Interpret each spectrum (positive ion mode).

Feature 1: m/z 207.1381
(95.0491, 13) "C6H7O+ (loss of C7H12O)"
(105.0698, 7) "C8H9+ (loss of C5H10O2)"
(109.0647, 12) "C7H9O+ (loss of C6H10O)"
(111.0803, 10) "C7H11O+ (loss of C6H8O)"
(119.0854, 8) "C9H11+ (loss of C4H8O2)"
(123.0804, 6) "C8H11O+ (loss of C5H8O)"
(137.0596, 6) "C8H9O2+ (loss of C5H10)"
(147.0803, 8) "C10H11O+ (loss of C3H8O)"
(147.1167, 12) "C11H15+ (loss of C2H4O2)"
(149.0961, 9) "C10H13O+ (loss of C3H6O)"
(151.0753, 54) "C9H11O2+ (loss of C4H8)"
(165.1273, 17) "C11H17O+ (loss of C2H2O)"
(189.1272, 16) "C13H17O+ (loss of H2O)"
(207.1378, 100) "precursor"
Result: Composition C13H19O2+; not identified further. (p = 1.00). It comes off at 448 s.

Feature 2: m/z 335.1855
(81.0700, 27) "C6H9+"
(95.0855, 26) "C7H11+"
(107.0855, 32) "C8H11+"
(109.0648, 31) "C7H9O+"
(109.1011, 34) "C8H13+"
(119.0855, 28) "C9H11+"
(121.1010, 25) "C9H13+"
(123.0803, 28) "C8H11O+"
(137.0596, 40) "C8H9O2+ (loss of C11H18O3)"
(151.0754, 32) "C9H11O2+ (loss of C10H16O3)"
(271.1692, 25) "C18H23O2+ (loss of CH2O2 + H2O)"
(299.1640, 32) "C19H23O3+ (loss of 2 H2O)"
(317.1746, 63) "C19H25O4+ (loss of H2O)"
(335.1846, 100) "precursor"
Result: Composition C19H27O5+; not identified further. (p = 0.99). It comes off at 450 s.

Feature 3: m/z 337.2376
(97.0285, 16) "C5H5O2+"
(101.0597, 3) "C5H9O2+"
(123.0804, 3) "C8H11O+"
(129.0546, 4) "C6H9O3+"
(151.0754, 17) "C9H11O2+ (loss of C11H22O2)"
(175.1118, 3) "C12H15O+ (loss of C8H18O3)"
(189.1273, 6) "C13H17O+ (loss of C7H16O3)"
(191.1430, 3) "C13H19O+ (loss of C7H14O3)"
(207.1380, 8) "C13H19O2+ (loss of C7H14O2)"
(217.1225, 3)
(235.1330, 46) "C14H19O3+ (loss of C6H14O)"
(305.1744, 5)
(319.2270, 5) "C20H31O3+ (loss of H2O)"
(337.2375, 100) "precursor"
Result: Composition C20H33O4+; not identified further. (p = 0.98). It comes off at 441 s.

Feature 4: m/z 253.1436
(99.0441, 12) "C5H7O2+ (loss of C9H14O2)"
(107.0855, 40) "C8H11+ (loss of C6H10O4)"
(109.0648, 16) "C7H9O+ (loss of C7H12O3)"
(109.1012, 14) "C8H13+ (loss of C6H8O4)"
(125.0961, 100) "C8H13O+ (loss of C6H8O3)"
(153.0910, 13) "C9H13O2+ (loss of C5H8O2)"
(175.1117, 14) "C12H15O+ (loss of C2H6O3)"
(177.0910, 29) "C11H13O2+ (loss of C3H8O2)"
(179.1065, 11) "C11H15O2+ (loss of C3H6O2)"
(193.1223, 32) "C12H17O2+ (loss of C2H4O2)"
(195.1015, 11) "C11H15O3+ (loss of C3H6O)"
(217.1224, 11) "C14H17O2+ (loss of 2 H2O)"
(235.1329, 27) "C14H19O3+ (loss of H2O)"
(253.1437, 43) "precursor"
Result: Composition C14H21O4+; not identified further. (p = 1.00). It comes off at 433 s.

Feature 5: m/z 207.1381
(85.0285, 87) "C4H5O2+ (loss of C9H14)"
(107.0855, 36) "C8H11+ (loss of C5H8O2)"
(109.0648, 29) "C7H9O+ (loss of C6H10O)"
(109.1012, 22) "C8H13+ (loss of C5H6O2)"
(119.0855, 29) "C9H11+ (loss of C4H8O2)"
(121.1012, 23) "C9H13+ (loss of C4H6O2)"
(123.1168, 56) "C9H15+ (loss of C4H4O2)"
(147.0804, 26) "C10H11O+ (loss of C3H8O)"
(147.1168, 56) "C11H15+ (loss of C2H4O2)"
(149.0961, 31) "C10H13O+ (loss of C3H6O)"
(151.0754, 30) "C9H11O2+ (loss of C4H8)"
(165.1274, 45) "C11H17O+ (loss of C2H2O)"
(189.1273, 61) "C13H17O+ (loss of H2O)"
(207.1379, 100) "precursor"
Result: Composition C13H19O2+; not identified further. (p = 1.00). It comes off at 434 s.

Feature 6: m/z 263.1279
(105.0700, 15) "C8H9+ (loss of C7H10O4)"
(107.0856, 17) "C8H11+ (loss of C7H8O4)"
(123.0804, 17) "C8H11O+ (loss of C7H8O3)"
(153.0910, 55) "C9H13O2+ (loss of C6H6O2)"
(157.1012, 17) "C12H13+ (loss of C3H6O4)"
(161.0960, 27) "C11H13O+ (loss of C4H6O3)"
(175.1117, 28) "C12H15O+ (loss of C3H4O3)"
(177.0907, 17) "C11H13O2+ (loss of C4H6O2)"
(179.0702, 69) "C10H11O3+ (loss of C5H8O)"
(203.1065, 100) "C13H15O2+ (loss of C2H4O2)"
(217.1224, 25) "C14H17O2+ (loss of CH2O2)"
(221.1173, 71) "C13H17O3+ (loss of C2H2O)"
(245.1174, 46) "C15H17O3+ (loss of H2O)"
(263.1278, 85) "precursor"
Result: Composition C15H19O4+; not identified further. (p = 1.00). It comes off at 435 s.

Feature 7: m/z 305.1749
(95.0855, 10) "C7H11+"
(107.0855, 11) "C8H11+ (loss of C10H14O4)"
(109.0648, 13) "C7H9O+ (loss of C11H16O3)"
(151.0753, 22) "C9H11O2+ (loss of C9H14O2)"
(159.1168, 10) "C12H15+ (loss of C6H10O4)"
(161.0961, 9) "C11H13O+ (loss of C7H12O3)"
(231.1011, 10) "C14H15O3+ (loss of C4H10O)"
(237.2042, 11)
(245.1533, 19) "C16H21O2+ (loss of C2H4O2)"
(247.1328, 9) "C15H19O3+ (loss of C3H6O)"
(263.1641, 9) "C16H23O3+ (loss of C2H2O)"
(273.0870, 38)
(287.1640, 41) "C18H23O3+ (loss of H2O)"
(305.1739, 100) "precursor"
Result: Composition C18H25O4+; not identified further. (p = 1.00). It comes off at 450 s.

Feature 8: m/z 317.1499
(95.0856, 4)
(107.0857, 4) "C8H11+"
(133.1013, 3)
(134.0601, 4) "C8H8NO+ (loss of C9H13NO3)"
(152.0706, 8) "C8H10NO2+ (loss of C9H11NO2)"
(180.0291, 18) "C8H6NO4+ (loss of C9H15N)"
(198.0397, 9)
(229.1338, 100) "C14H17N2O+ (loss of C3H4O3)"
(243.1490, 4)
(255.1497, 13) "C16H19N2O+ (loss of CH2O3)"
(257.1288, 49) "C15H17N2O2+ (loss of C2H4O2)"
(271.1442, 50) "C16H19N2O2+ (loss of CH2O2)"
(289.1548, 60) "C16H21N2O3+ (loss of CO)"
(299.1380, 37) "C17H19N2O3+ (loss of H2O)"
Result: C17H21N2O4+; most likely C17H20N2O4 as [M+H]+. No structure assigned. (p = 0.84). It comes off at 442 s.
Possible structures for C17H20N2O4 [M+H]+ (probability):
- CCC1=C(C)C(=O)NC1=Cc1[nH]c(C=O)c(CCC(=O)O)c1C (in silico) 0.11
- CCC1=C(C)C(=Cc2[nH]c(C=O)c(CCC(=O)O)c2C)NC1=O (in silico) 0.05
- none of these 0.84

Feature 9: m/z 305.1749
(83.0856, 16) "C6H11+"
(85.0285, 10) "C4H5O2+"
(107.0855, 14) "C8H11+ (loss of C10H14O4)"
(109.0648, 57) "C7H9O+ (loss of C11H16O3)"
(125.0960, 12) "C8H13O+ (loss of C10H12O3)"
(137.0596, 49) "C8H9O2+ (loss of C10H16O2)"
(151.0753, 17) "C9H11O2+ (loss of C9H14O2)"
(153.0909, 10) "C9H13O2+ (loss of C9H12O2)"
(203.1065, 8) "C13H15O2+ (loss of C5H10O2)"
(231.1015, 11) "C14H15O3+ (loss of C4H10O)"
(245.1535, 9) "C16H21O2+ (loss of C2H4O2)"
(263.1641, 51) "C16H23O3+ (loss of C2H2O)"
(287.1641, 17) "C18H23O3+ (loss of H2O)"
(305.1745, 100) "precursor"
Result: Composition C18H25O4+; not identified further. (p = 1.00). It comes off at 444 s.

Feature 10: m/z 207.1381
(105.0699, 36) "C8H9+ (loss of C5H10O2)"
(107.0855, 30) "C8H11+ (loss of C5H8O2)"
(109.0648, 28) "C7H9O+ (loss of C6H10O)"
(119.0855, 45) "C9H11+ (loss of C4H8O2)"
(121.1011, 25) "C9H13+ (loss of C4H6O2)"
(123.0804, 46) "C8H11O+ (loss of C5H8O)"
(147.0804, 33) "C10H11O+ (loss of C3H8O)"
(147.1167, 59) "C11H15+ (loss of C2H4O2)"
(149.0961, 40) "C10H13O+ (loss of C3H6O)"
(161.1324, 22) "C12H17+ (loss of CH2O2)"
(165.1273, 25) "C11H17O+ (loss of C2H2O)"
(171.1167, 24) "C13H15+ (loss of 2 H2O)"
(189.1273, 81) "C13H17O+ (loss of H2O)"
(207.1378, 100) "precursor"
Result: Composition C13H19O2+; not identified further. (p = 1.00). It comes off at 440 s.

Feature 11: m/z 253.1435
(111.0804, 37) "C7H11O+ (loss of C7H10O3)"
(133.1011, 28) "C10H13+ (loss of C4H8O4)"
(137.0596, 70) "C8H9O2+ (loss of C6H12O2)"
(138.0674, 100) "C8H10O2+•"
(151.1117, 32) "C10H15O+ (loss of C4H6O3)"
(161.0960, 68) "C11H13O+ (loss of C3H8O3)"
(163.0753, 44) "C10H11O2+ (loss of C4H10O2)"
(175.1117, 26) "C12H15O+ (loss of C2H6O3)"
(179.1065, 82) "C11H15O2+ (loss of C3H6O2)"
(193.1222, 42) "C12H17O2+ (loss of C2H4O2)"
(195.1014, 93) "C11H15O3+ (loss of C3H6O)"
(221.1172, 96) "C13H17O3+ (loss of CH4O)"
(235.1327, 40) "C14H19O3+ (loss of H2O)"
(253.1428, 48) "precursor"
Result: Composition C14H21O4+; not identified further. (p = 1.00). It comes off at 439 s.

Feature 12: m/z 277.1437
(95.0491, 6) "C6H7O+ (loss of C10H14O3)"
(107.0855, 5) "C8H11+ (loss of C8H10O4)"
(119.0856, 5) "C9H11+ (loss of C7H10O4)"
(139.0389, 18) "C7H7O3+ (loss of C9H14O)"
(161.0960, 5) "C11H13O+ (loss of C5H8O3)"
(171.1169, 5) "C13H15+ (loss of C3H6O4)"
(175.0753, 16) "C11H11O2+ (loss of C5H10O2)"
(189.1273, 9) "C13H17O+ (loss of C3H4O3)"
(193.0856, 9) "C11H13O3+ (loss of C5H8O)"
(199.1116, 5) "C14H15O+ (loss of C2H6O3)"
(217.1225, 9) "C14H17O2+ (loss of C2H4O2)"
(231.1380, 11) "C15H19O2+ (loss of CH2O2)"
(259.1327, 11) "C16H19O3+ (loss of H2O)"
(277.1430, 100) "precursor"
Result: Composition C16H21O4+; not identified further. (p = 1.00). It comes off at 445 s.

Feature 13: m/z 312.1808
(107.0855, 50) "C8H11+"
(109.1013, 10) "C8H13+"
(111.0441, 11) "C6H7O2+"
(125.0961, 100) "C8H13O+ (loss of C8H13NO4)"
(137.0233, 16) "C7H5O3+ (loss of C9H21NO2)"
(155.1066, 16) "C9H15O2+ (loss of C7H11NO3)"
(203.1065, 10) "C13H15O2+ (loss of C3H11NO3)"
(237.1123, 9) "C13H17O4+ (loss of C3H9NO)"
(245.1174, 8) "C15H17O3+ (loss of CH9NO2)"
(249.1486, 8) "C15H21O3+ (loss of CH5NO2)"
(252.1674, 10)
(263.1278, 32) "C15H19O4+ (loss of CH7NO)"
(277.1439, 18) "C16H21O4+ (loss of H2O + NH3)"
(295.1545, 21) "C16H23O5+ (loss of NH3)"
Result: C16H26NO5+; most likely C16H22O5 as [M+NH4]+. No structure assigned. (p = 0.94). It comes off at 449 s.

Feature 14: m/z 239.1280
(83.0856, 37) "C6H11+ (loss of C7H8O4)"
(95.0491, 10) "C6H7O+ (loss of C7H12O3)"
(105.0335, 100) "C7H5O+ (loss of C6H14O3)"
(107.0855, 23) "C8H11+ (loss of C5H8O4)"
(109.1012, 17) "C8H13+ (loss of C5H6O4)"
(111.0804, 23) "C7H11O+ (loss of C6H8O3)"
(125.0960, 16) "C8H13O+ (loss of C5H6O3)"
(151.1117, 10) "C10H15O+ (loss of C3H4O3)"
(153.0910, 13) "C9H13O2+ (loss of C4H6O2)"
(163.0753, 95) "C10H11O2+ (loss of C3H8O2)"
(179.1066, 23) "C11H15O2+ (loss of C2H4O2)"
(181.0858, 18) "C10H13O3+ (loss of C3H6O)"
(197.1170, 22) "C11H17O3+ (loss of C2H2O)"
(239.1276, 26) "precursor"
Result: C13H19O4+; most likely C13H18O4 as [M+H]+. No structure assigned. Likely class: Benzene and substituted derivatives. (p = 0.98). It comes off at 451 s.

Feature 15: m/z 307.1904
(83.0856, 27) "C6H11+"
(93.0699, 17) "C7H9+"
(97.0648, 15) "C6H9O+"
(107.0855, 21) "C8H11+"
(109.1012, 16) "C8H13+ (loss of C10H14O4)"
(111.0804, 100) "C7H11O+ (loss of C11H16O3)"
(125.0960, 14) "C8H13O+ (loss of C10H14O3)"
(135.0803, 14) "C9H11O+ (loss of C9H16O3)"
(139.0752, 27) "C8H11O2+ (loss of C10H16O2)"
(153.0909, 18) "C9H13O2+ (loss of C9H14O2)"
(231.1379, 27) "C15H19O2+ (loss of C3H8O2)"
(247.1691, 36) "C16H23O2+ (loss of C2H4O2)"
(289.1794, 96) "C18H25O3+ (loss of H2O)"
(307.1898, 60) "precursor"
Result: Composition C18H27O4+; not identified further. (p = 0.99). It comes off at 437 s.

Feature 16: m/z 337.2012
(85.0285, 12) "C4H5O2+"
(97.0284, 34) "C5H5O2+"
(129.0545, 8) "C6H9O3+"
(151.0753, 35) "C9H11O2+ (loss of C10H18O3)"
(175.1116, 7) "C12H15O+ (loss of C7H14O4)"
(189.1273, 11) "C13H17O+ (loss of C6H12O4)"
(191.1429, 6) "C13H19O+ (loss of C6H10O4)"
(207.1379, 17) "C13H19O2+ (loss of C6H10O3)"
(217.1223, 5) "C14H17O2+ (loss of C5H12O3)"
(235.1329, 100) "C14H19O3+ (loss of C5H10O2)"
(305.1743, 11) "C18H25O4+ (loss of CH4O)"
(319.1900, 6) "C19H27O4+ (loss of H2O)"
(319.2270, 7)
(337.2005, 97) "precursor"
Result: Composition C19H29O5+; not identified further. (p = 1.00). It comes off at 451 s.

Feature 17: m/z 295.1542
(107.0855, 59) "C8H11+ (loss of C8H12O5)"
(125.0960, 71) "C8H13O+ (loss of C8H10O4)"
(127.0389, 100) "C6H7O3+ (loss of C10H16O2)"
(153.0909, 31) "C9H13O2+ (loss of C7H10O3)"
(175.1116, 23) "C12H15O+ (loss of C4H8O4)"
(177.0910, 35) "C11H13O2+ (loss of C5H10O3)"
(203.1065, 53) "C13H15O2+ (loss of C3H8O3)"
(205.0858, 23) "C12H13O3+ (loss of C4H10O2)"
(217.1224, 34) "C14H17O2+ (loss of C2H6O3)"
(221.1171, 52) "C13H17O3+ (loss of C3H6O2)"
(235.1326, 33) "C14H19O3+ (loss of C2H4O2)"
(263.1274, 41) "C15H19O4+ (loss of CH4O)"
(277.1436, 31) "C16H21O4+ (loss of H2O)"
(295.1538, 55) "precursor"
Result: Composition C16H23O5+; not identified further. (p = 1.00). It comes off at 440 s.

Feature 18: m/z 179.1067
(91.0542, 8) "C7H7+ (loss of C4H8O2)"
(93.0699, 9) "C7H9+ (loss of C4H6O2)"
(95.0491, 18) "C6H7O+ (loss of C5H8O)"
(105.0699, 18) "C8H9+ (loss of C3H6O2)"
(107.0855, 14) "C8H11+ (loss of C3H4O2)"
(109.0648, 12) "C7H9O+ (loss of C4H6O)"
(109.1012, 9) "C8H13+ (loss of C3H2O2)"
(119.0855, 11) "C9H11+ (loss of C2H4O2)"
(121.0647, 6) "C8H9O+ (loss of C3H6O)"
(133.1011, 44) "C10H13+ (loss of CH2O2)"
(143.0854, 6) "C11H11+ (loss of 2 H2O)"
(151.1118, 7) "C10H15O+ (loss of CO)"
(161.0961, 100) "C11H13O+ (loss of H2O)"
(179.1065, 66) "precursor"
Result: Composition C11H15O2+; not identified further. May be an in-source fragment. (p = 1.00). It comes off at 439 s.

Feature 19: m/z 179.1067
(91.0542, 26) "C7H7+ (loss of C4H8O2)"
(93.0699, 21) "C7H9+ (loss of C4H6O2)"
(95.0491, 33) "C6H7O+ (loss of C5H8O)"
(95.0855, 20) "C7H11+ (loss of C4H4O2)"
(105.0699, 31) "C8H9+ (loss of C3H6O2)"
(107.0855, 18) "C8H11+ (loss of C3H4O2)"
(109.0648, 17) "C7H9O+ (loss of C4H6O)"
(109.1012, 24) "C8H13+ (loss of C3H2O2)"
(119.0855, 35) "C9H11+ (loss of C2H4O2)"
(133.1011, 42) "C10H13+ (loss of CH2O2)"
(137.0960, 30) "C9H13O+ (loss of C2H2O)"
(151.1117, 17) "C10H15O+ (loss of CO)"
(161.0961, 27) "C11H13O+ (loss of H2O)"
(179.1065, 100) "precursor"
Result: Composition C11H15O2+; not identified further. (p = 1.00). It comes off at 447 s.

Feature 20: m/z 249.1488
(105.0699, 14) "C8H9+ (loss of C7H12O3)"
(107.0855, 37) "C8H11+ (loss of C7H10O3)"
(109.0284, 36) "C6H5O2+ (loss of C9H16O)"
(125.0961, 30) "C8H13O+ (loss of C7H8O2)"
(161.0961, 18) "C11H13O+ (loss of C4H8O2)"
(165.0909, 15) "C10H13O2+ (loss of C5H8O)"
(189.0913, 18) "C12H13O2+ (loss of C3H8O)"
(189.1273, 33) "C13H17O+ (loss of C2H4O2)"
(203.1429, 19) "C14H19O+ (loss of CH2O2)"
(207.1380, 24) "C13H19O2+ (loss of C2H2O)"
(231.1022, 15)
(231.1379, 36) "C15H19O2+ (loss of H2O)"
(232.1453, 15) "C15H20O2+•"
(249.1483, 100) "precursor"
Result: Composition C15H21O3+; not identified further. (p = 1.00). It comes off at 444 s.

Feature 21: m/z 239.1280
(83.0856, 100) "C6H11+ (loss of C7H8O4)"
(105.0334, 35) "C7H5O+ (loss of C6H14O3)"
(107.0855, 53) "C8H11+ (loss of C5H8O4)"
(109.1011, 38) "C8H13+ (loss of C5H6O4)"
(111.0803, 60) "C7H11O+ (loss of C6H8O3)"
(113.0232, 25) "C5H5O3+ (loss of C8H14O)"
(125.0960, 39) "C8H13O+ (loss of C5H6O3)"
(151.1116, 20) "C10H15O+ (loss of C3H4O3)"
(153.0909, 31) "C9H13O2+ (loss of C4H6O2)"
(163.0752, 41) "C10H11O2+ (loss of C3H8O2)"
(179.1065, 43) "C11H15O2+ (loss of C2H4O2)"
(181.0857, 43) "C10H13O3+ (loss of C3H6O)"
(197.1170, 52) "C11H17O3+ (loss of C2H2O)"
(239.1275, 60) "precursor"
Result: Composition C13H19O4+; not identified further. (p = 1.00). It comes off at 446 s.

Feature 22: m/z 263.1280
(107.0855, 32) "C8H11+ (loss of C7H8O4)"
(135.0804, 34) "C9H11O+ (loss of C6H8O3)"
(137.0233, 33)
(159.0804, 29) "C11H11O+ (loss of C4H8O3)"
(161.0961, 36) "C11H13O+ (loss of C4H6O3)"
(175.1117, 34) "C12H15O+ (loss of C3H4O3)"
(179.0702, 86) "C10H11O3+ (loss of C5H8O)"
(191.1065, 60) "C12H15O2+ (loss of C3H4O2)"
(203.1065, 76) "C13H15O2+ (loss of C2H4O2)"
(217.1222, 40) "C14H17O2+ (loss of CH2O2)"
(221.1173, 29) "C13H17O3+ (loss of C2H2O)"
(245.1170, 73) "C15H17O3+ (loss of H2O)"
(245.1537, 41)
(263.1277, 100) "precursor"
Result: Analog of Terrecyclic Acid (C=C1C(=O)CC2C3CCC(C(=O)O)C12CC3(C)C); mass difference +13.9793, +O -H2. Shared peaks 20, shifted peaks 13. Likely C15H18O4, observed as [M+H]+. The formula is firmer than the structure. It comes off at 449 s.

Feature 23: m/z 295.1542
(81.0700, 4)
(83.0492, 10) "C5H7O+"
(107.0855, 86) "C8H11+ (loss of C8H12O5)"
(111.0803, 4) "C7H11O+ (loss of C9H12O4)"
(125.0960, 100) "C8H13O+ (loss of C8H10O4)"
(147.1167, 3)
(153.0909, 48) "C9H13O2+ (loss of C7H10O3)"
(175.1116, 7) "C12H15O+ (loss of C4H8O4)"
(177.0909, 5) "C11H13O2+ (loss of C5H10O3)"
(203.1064, 48) "C13H15O2+ (loss of C3H8O3)"
(217.1223, 3)
(221.1172, 42) "C13H17O3+ (loss of C3H6O2)"
(245.1171, 5) "C15H17O3+ (loss of CH6O2)"
(263.1273, 6) "C15H19O4+ (loss of CH4O)"
Result: Composition C16H23O5+; not identified further. (p = 1.00). It comes off at 433 s.

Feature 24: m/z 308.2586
(83.0856, 4) "C6H11+"
(107.0855, 4) "C8H11+"
(111.0805, 10) "C7H11O+ (loss of C12H23NO)"
(112.0838, 6)
(116.0706, 14) "C5H10NO2+ (loss of C14H24)"
(121.1010, 4) "C9H13+ (loss of C10H21NO2)"
(139.1118, 4) "C9H15O+ (loss of C10H19NO)"
(184.1332, 11) "C10H18NO2+ (loss of C9H16)"
(248.1722, 5)
(273.1432, 5)
(290.1555, 4)
(290.1824, 11)
(291.1587, 8)
(308.2578, 100) "precursor"
Result: Composition C19H34NO2+; not identified further. (p = 0.97). It comes off at 437 s.
Possible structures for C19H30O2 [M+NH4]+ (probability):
- 4-Androstenediol, CC12CCC(O)C=C1CCC1C2CCC2(C)C(O)CCC12 0.06
- CC1(C)CCCC2(C)C3CC=C(C=O)CC(O)C3CCC12 0.04
- none of these 0.90

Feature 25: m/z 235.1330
(119.0855, 3)
(123.0803, 5) "C8H11O+ (loss of C6H8O2)"
(131.0854, 3)
(147.1167, 3) "C11H15+ (loss of C3H4O3)"
(149.0961, 3)
(151.0753, 17) "C9H11O2+ (loss of C5H8O)"
(161.0596, 4) "C10H9O2+ (loss of C4H10O)"
(175.0753, 5) "C11H11O2+ (loss of C3H8O)"
(175.1115, 6) "C12H15O+ (loss of C2H4O2)"
(177.0909, 78) "C11H13O2+ (loss of C3H6O)"
(189.1272, 4) "C13H17O+ (loss of CH2O2)"
(193.1222, 5) "C12H17O2+ (loss of C2H2O)"
(217.1224, 5) "C14H17O2+ (loss of H2O)"
(235.1328, 100) "precursor"
Result: Composition C14H19O3+; not identified further. (p = 1.00). It comes off at 432 s.

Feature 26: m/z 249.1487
(95.0491, 28) "C6H7O+ (loss of C9H14O2)"
(107.0855, 19) "C8H11+ (loss of C7H10O3)"
(109.0648, 75) "C7H9O+ (loss of C8H12O2)"
(111.0804, 24) "C7H11O+ (loss of C8H10O2)"
(137.0597, 17) "C8H9O2+ (loss of C7H12O)"
(145.1011, 18) "C11H13+ (loss of C4H8O3)"
(149.0962, 15) "C10H13O+ (loss of C5H8O2)"
(189.0910, 18) "C12H13O2+ (loss of C3H8O)"
(189.1272, 28) "C13H17O+ (loss of C2H4O2)"
(191.1065, 21) "C12H15O2+ (loss of C3H6O)"
(203.1429, 14) "C14H19O+ (loss of CH2O2)"
(207.1378, 40) "C13H19O2+ (loss of C2H2O)"
(231.1379, 32) "C15H19O2+ (loss of H2O)"
(249.1481, 100) "precursor"
Result: Composition C15H21O3+; not identified further. (p = 1.00). It comes off at 450 s.

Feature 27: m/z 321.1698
(83.0493, 74) "C5H7O+"
(107.0855, 73) "C8H11+"
(111.0441, 24) "C6H7O2+"
(115.0389, 22) "C5H7O3+"
(125.0597, 23) "C7H9O2+ (loss of C11H16O3)"
(125.0961, 100) "C8H13O+ (loss of C10H12O4)"
(141.0909, 48) "C8H13O2+ (loss of C10H12O3)"
(203.1065, 20) "C13H15O2+ (loss of C5H10O3)"
(235.1329, 23) "C14H19O3+ (loss of C4H6O2)"
(243.1379, 20) "C16H19O2+ (loss of C2H6O3)"
(245.1173, 21) "C15H17O3+ (loss of C3H8O2)"
(261.1485, 33) "C16H21O3+ (loss of C2H4O2)"
(303.1594, 44) "C18H23O4+ (loss of H2O)"
(321.1694, 63) "precursor"
Result: Composition C18H25O5+; not identified further. (p = 0.99). It comes off at 447 s.

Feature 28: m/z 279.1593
(107.0855, 22) "C8H11+ (loss of C8H12O4)"
(109.1012, 22) "C8H13+ (loss of C8H10O4)"
(119.0855, 24) "C9H11+ (loss of C7H12O4)"
(121.1011, 22) "C9H13+ (loss of C7H10O4)"
(145.1012, 23) "C11H13+ (loss of C5H10O4)"
(159.1168, 21) "C12H15+ (loss of C4H8O4)"
(163.0754, 23) "C10H11O2+ (loss of C6H12O2)"
(167.0703, 24) "C9H11O3+ (loss of C7H12O)"
(177.0909, 22) "C11H13O2+ (loss of C5H10O2)"
(195.1014, 26) "C11H15O3+ (loss of C5H8O)"
(219.1019, 25) "C13H15O3+ (loss of C3H8O)"
(219.1376, 28) "C14H19O2+ (loss of C2H4O2)"
(261.1487, 41) "C16H21O3+ (loss of H2O)"
(279.1590, 100) "precursor"
Result: Composition C16H23O4+; not identified further. (p = 0.99). It comes off at 442 s.

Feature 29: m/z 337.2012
(97.0284, 32) "C5H5O2+"
(123.0805, 5) "C8H11O+"
(129.0546, 8) "C6H9O3+"
(151.0753, 35) "C9H11O2+ (loss of C10H18O3)"
(161.0961, 5) "C11H13O+ (loss of C8H16O4)"
(175.1116, 7) "C12H15O+ (loss of C7H14O4)"
(189.1272, 12) "C13H17O+ (loss of C6H12O4)"
(207.1379, 18) "C13H19O2+ (loss of C6H10O3)"
(217.1225, 6) "C14H17O2+ (loss of C5H12O3)"
(235.1329, 100) "C14H19O3+ (loss of C5H10O2)"
(305.1743, 11) "C18H25O4+ (loss of CH4O)"
(319.1899, 6) "C19H27O4+ (loss of H2O)"
(319.2267, 17)
(337.2003, 96) "precursor"
Result: Composition C19H29O5+; not identified further. (p = 1.00). It comes off at 445 s.

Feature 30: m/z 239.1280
(93.0699, 10) "C7H9+ (loss of C6H10O4)"
(105.0335, 19)
(105.0698, 5) "C8H9+ (loss of C5H10O4)"
(107.0855, 23) "C8H11+ (loss of C5H8O4)"
(121.0647, 7) "C8H9O+ (loss of C5H10O3)"
(133.1011, 28) "C10H13+ (loss of C3H6O4)"
(135.1167, 22) "C10H15+ (loss of C3H4O4)"
(151.1117, 4) "C10H15O+ (loss of C3H4O3)"
(161.0961, 32) "C11H13O+ (loss of C2H6O3)"
(163.0753, 16) "C10H11O2+ (loss of C3H8O2)"
(179.1065, 100) "C11H15O2+ (loss of C2H4O2)"
(197.1170, 4) "C11H17O3+ (loss of C2H2O)"
(207.1015, 5)
(239.1277, 11) "precursor"
Result: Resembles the [M+H]+ spectrum of Loliolide (CC1(C)CC(O)CC2(C)OC(=O)C=C12, m/z 197.1172); the precursor differs by +C2H2O. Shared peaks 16, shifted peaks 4. That gives C13H18O4 ([M+H]+). Most simply an acetyl group added, position undetermined. The scaffold is a hypothesis. It comes off at 439 s.

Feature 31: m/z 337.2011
(97.0284, 34) "C5H5O2+"
(129.0545, 7) "C6H9O3+"
(151.0753, 34) "C9H11O2+ (loss of C10H18O3)"
(161.0960, 5) "C11H13O+ (loss of C8H16O4)"
(175.1116, 7) "C12H15O+ (loss of C7H14O4)"
(189.1272, 11) "C13H17O+ (loss of C6H12O4)"
(191.1428, 6) "C13H19O+ (loss of C6H10O4)"
(207.1378, 17) "C13H19O2+ (loss of C6H10O3)"
(217.1222, 6) "C14H17O2+ (loss of C5H12O3)"
(235.1328, 100) "C14H19O3+ (loss of C5H10O2)"
(305.1740, 11) "C18H25O4+ (loss of CH4O)"
(319.1534, 5)
(319.1894, 6) "C19H27O4+ (loss of H2O)"
(337.2006, 99) "precursor"
Result: Composition C19H29O5+; not identified further. (p = 1.00). It comes off at 433 s.

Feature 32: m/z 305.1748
(85.0285, 10) "C4H5O2+"
(109.0648, 69) "C7H9O+ (loss of C11H16O3)"
(147.0804, 14) "C10H11O+ (loss of C8H14O3)"
(151.0753, 100) "C9H11O2+ (loss of C9H14O2)"
(153.0908, 10) "C9H13O2+ (loss of C9H12O2)"
(187.1116, 10) "C13H15O+ (loss of C5H10O3)"
(207.1016, 12) "C12H15O3+ (loss of C6H10O)"
(207.1377, 12) "C13H19O2+ (loss of C5H6O2)"
(227.1431, 10) "C16H19O+ (loss of C2H6O3)"
(245.1534, 23) "C16H21O2+ (loss of C2H4O2)"
(247.1328, 11) "C15H19O3+ (loss of C3H6O)"
(263.1641, 94) "C16H23O3+ (loss of C2H2O)"
(287.1638, 18) "C18H23O3+ (loss of H2O)"
(305.1743, 98) "precursor"
Result: Composition C18H25O4+; not identified further. (p = 1.00). It comes off at 438 s.

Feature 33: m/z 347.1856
(95.0491, 10) "C6H7O+"
(95.0855, 10) "C7H11+"
(107.0856, 11) "C8H11+"
(109.0649, 10) "C7H9O+"
(119.0855, 11) "C9H11+"
(121.1012, 11) "C9H13+"
(151.0754, 13) "C9H11O2+ (loss of C11H16O3)"
(159.1169, 11) "C12H15+ (loss of C8H12O5)"
(269.1537, 14) "C18H21O2+ (loss of C2H6O3)"
(283.1693, 12) "C19H23O2+ (loss of CH2O2 + H2O)"
(301.1799, 13) "C19H25O3+ (loss of CH2O2)"
(311.1642, 15) "C20H23O3+ (loss of 2 H2O)"
(329.1747, 32) "C20H25O4+ (loss of H2O)"
(347.1848, 100) "precursor"
Result: Composition C20H27O5+; not identified further. (p = 1.00). It comes off at 442 s.

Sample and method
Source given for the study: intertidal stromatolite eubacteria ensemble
MS platform: Q Exactive
Preparation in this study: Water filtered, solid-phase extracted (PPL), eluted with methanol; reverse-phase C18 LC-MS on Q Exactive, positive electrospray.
Run details: method: C18 reverse phase, positive ESI, Q Exactive; material: pool water (dissolved organic matter); setting: marine water; site: S9
Dataset: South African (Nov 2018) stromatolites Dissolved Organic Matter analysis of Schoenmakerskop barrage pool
